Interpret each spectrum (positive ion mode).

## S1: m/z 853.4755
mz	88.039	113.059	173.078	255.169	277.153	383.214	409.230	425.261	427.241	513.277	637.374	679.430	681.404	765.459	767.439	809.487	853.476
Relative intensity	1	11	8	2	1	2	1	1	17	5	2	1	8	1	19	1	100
Unknown. tR 5.3 min.

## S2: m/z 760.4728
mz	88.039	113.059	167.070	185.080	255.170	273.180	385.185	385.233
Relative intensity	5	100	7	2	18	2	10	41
No annotation. tR 5.3 min.

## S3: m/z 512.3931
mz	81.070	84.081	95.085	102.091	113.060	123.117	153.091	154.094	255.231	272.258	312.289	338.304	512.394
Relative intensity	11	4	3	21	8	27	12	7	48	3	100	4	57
Best ion formula, uncertain: C29H54NO6+. (p = 0.77). tR 5.3 min.
Peak formulas, by exact mass: m/z 81.070 C6H9+ | m/z 84.081 C5H10N+ | m/z 102.091 C5H12NO+ | m/z 113.060 C6H9O2+ | m/z 123.117 C9H15+ | m/z 153.091 C9H13O2+ | m/z 255.231 C16H31O2+ | m/z 312.289 C19H38NO2+ | m/z 338.304 C21H40NO2+ loss of C8H14O4 | m/z 512.394 precursor

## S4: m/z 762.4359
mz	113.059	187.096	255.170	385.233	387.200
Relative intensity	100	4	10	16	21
Not annotated. tR 5.3 min.

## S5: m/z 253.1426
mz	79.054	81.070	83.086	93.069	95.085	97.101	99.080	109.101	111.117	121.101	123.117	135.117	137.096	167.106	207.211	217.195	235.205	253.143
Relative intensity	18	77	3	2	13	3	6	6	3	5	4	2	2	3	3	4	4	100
The ion is C14H21O4+. (p = 1.00). tR 5.4 min.
Peak formulas, by exact mass: m/z 79.054 C6H7+ loss of C8H14O4 | m/z 81.070 C6H9+ loss of C8H12O4 | m/z 95.085 C7H11+ loss of C7H10O4 | m/z 99.080 C6H11O+ loss of C8H10O3 | m/z 109.101 C8H13+ loss of C6H8O4 | m/z 121.101 C9H13+ loss of C5H8O4 | m/z 123.117 C9H15+ loss of C5H6O4 | m/z 167.106 C10H15O2+ loss of C4H6O2 | m/z 253.143 precursor

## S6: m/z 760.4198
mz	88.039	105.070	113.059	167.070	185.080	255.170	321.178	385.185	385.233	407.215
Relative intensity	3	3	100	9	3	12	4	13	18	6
Unknown. tR 5.4 min.

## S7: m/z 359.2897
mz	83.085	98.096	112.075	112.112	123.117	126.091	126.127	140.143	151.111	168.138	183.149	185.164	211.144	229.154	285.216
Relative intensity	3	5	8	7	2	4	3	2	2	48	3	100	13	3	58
Ion C19H39N2O4+, likely [M+H]+ of C19H38N2O4; structure open. (p = 0.99). tR 5.4 min.
Chance of each structure for C19H38N2O4 [M+H]+: butyl N-[9-(butoxycarbonylamino)nonyl]carbamate, CCCCOC(=O)NCCCCCCCCCNC(=O)OCCCC (24%) | something else (76%)
Peak formulas, by exact mass: m/z 98.096 C6H12N+ | m/z 112.075 C6H10NO+ | m/z 112.112 C7H14N+ | m/z 168.138 C10H18NO+ loss of C9H21NO3 | m/z 185.164 C10H21N2O+ loss of C9H18O3 | m/z 285.216 C15H29N2O3+ loss of C4H10O

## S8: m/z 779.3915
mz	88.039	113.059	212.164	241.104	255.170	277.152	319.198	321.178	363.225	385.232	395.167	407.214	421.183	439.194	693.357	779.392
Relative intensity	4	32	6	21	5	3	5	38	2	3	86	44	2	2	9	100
Unassigned. tR 5.4 min.

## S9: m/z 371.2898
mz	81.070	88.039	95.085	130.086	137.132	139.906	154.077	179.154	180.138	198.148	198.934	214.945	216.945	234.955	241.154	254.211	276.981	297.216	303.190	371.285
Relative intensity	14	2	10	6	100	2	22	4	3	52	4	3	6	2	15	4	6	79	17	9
The ion is C20H39N2O4+. (p = 0.91). tR 5.5 min.
Peak formulas, by exact mass: m/z 81.070 C6H9+ | m/z 95.085 C7H11+ | m/z 130.086 C6H12NO2+ | m/z 137.132 C10H17+ | m/z 154.077 C12H10+• | m/z 198.148 C11H20NO2+ loss of C9H19NO2 | m/z 241.154 C12H21N2O3+ loss of C8H18O | m/z 254.211 C15H28NO2+ loss of C5H11NO2 | m/z 297.216 C16H29N2O3+ loss of C4H10O

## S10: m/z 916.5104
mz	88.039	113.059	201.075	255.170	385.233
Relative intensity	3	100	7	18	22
Unassigned. tR 5.5 min.

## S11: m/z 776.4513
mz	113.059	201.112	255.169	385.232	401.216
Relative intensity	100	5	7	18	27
Unknown. tR 5.5 min.

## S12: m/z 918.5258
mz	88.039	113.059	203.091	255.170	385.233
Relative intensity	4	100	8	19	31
Unknown. tR 5.5 min.

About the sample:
Organism: Homo sapiens
Instrument: Q Exactive
Sample: material: tooth powder; clinical group: no disease reported; method: C18 reverse phase, ESI positive, Q Exactive; extract: methanol-water (1:1)
Dataset: phase2 1000 teeth
MassIVE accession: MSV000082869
